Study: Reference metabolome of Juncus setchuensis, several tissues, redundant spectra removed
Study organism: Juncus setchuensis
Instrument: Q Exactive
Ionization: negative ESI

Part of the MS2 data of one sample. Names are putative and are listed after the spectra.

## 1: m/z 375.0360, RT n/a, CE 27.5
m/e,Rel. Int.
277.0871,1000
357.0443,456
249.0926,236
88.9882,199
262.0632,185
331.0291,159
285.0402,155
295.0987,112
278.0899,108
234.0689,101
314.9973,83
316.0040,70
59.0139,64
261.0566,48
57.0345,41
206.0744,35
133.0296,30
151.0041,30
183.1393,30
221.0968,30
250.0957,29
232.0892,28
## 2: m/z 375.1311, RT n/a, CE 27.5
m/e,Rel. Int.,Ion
255.0889,1000,
212.0829,222,C12H10N3O-
59.0139,130,C2H3O2-
241.0735,129,C12H9N4O2-
256.0920,104,
71.0139,70,C3H3O2-
101.0245,61,
191.0562,55,
85.0296,49,
89.0244,49,
173.0457,39,
357.1567,38,
198.0675,37,C11H8N3O-
165.0558,31,
113.0247,29,
240.0655,29,
184.0880,28,C11H10N3-
119.0350,24,
150.0322,24,
213.0866,23,
93.0347,22,
## 3: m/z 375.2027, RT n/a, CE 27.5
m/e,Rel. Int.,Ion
59.0139,1000,C2H3O2-
71.0140,25,
161.0456,24,
## 4: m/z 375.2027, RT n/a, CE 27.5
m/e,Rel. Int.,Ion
59.0139,1000,C2H3O2-
217.0030,41,
71.0140,27,
161.0460,22,
85.0298,21,
## 5: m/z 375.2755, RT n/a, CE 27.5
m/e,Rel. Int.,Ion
375.2754,1000,C20H39O6- precursor
59.0139,42,C2H3O2-
357.2650,38,C20H37O5- (H2O lost)
373.2591,30,
329.2331,27,C18H33O5- (C2H6O lost)
185.1184,25,C10H17O3-
157.1236,20,C9H17O2-
57.0346,18,C3H5O-
215.1288,17,C11H19O4-
123.0818,14,C8H11O-
169.1232,11,C10H17O2-
139.1127,10,C9H15O-
87.0454,9,C4H7O2-
97.0659,9,C6H9O-
217.0036,9,
339.2542,9,C20H35O4- (2 H2O lost)
71.0140,8,C3H3O2-
141.1285,8,C9H17O-
173.0452,8,C7H9O5-
101.0246,7,C4H5O3-
153.0924,7,C9H13O2-
135.0816,6,C9H11O-

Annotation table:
1 (375.0360): Not annotated.
2 (375.1311): [M-H]- of C17H20N4O6. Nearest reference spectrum Riboflavin, Cc1cc2nc3c(=O)[nH]c(=O)nc-3n(CC(O)C(O)C(O)CO)c2cc1C; the fit is partial, so an isomer is as likely.
3 (375.2027): The ion is C18H31O8-. Confidence 1.00.
4 (375.2027): The ion is C18H31O8-.
5 (375.2755): Likely formula C20H40O6 ([M-H]-, ion C20H39O6-).
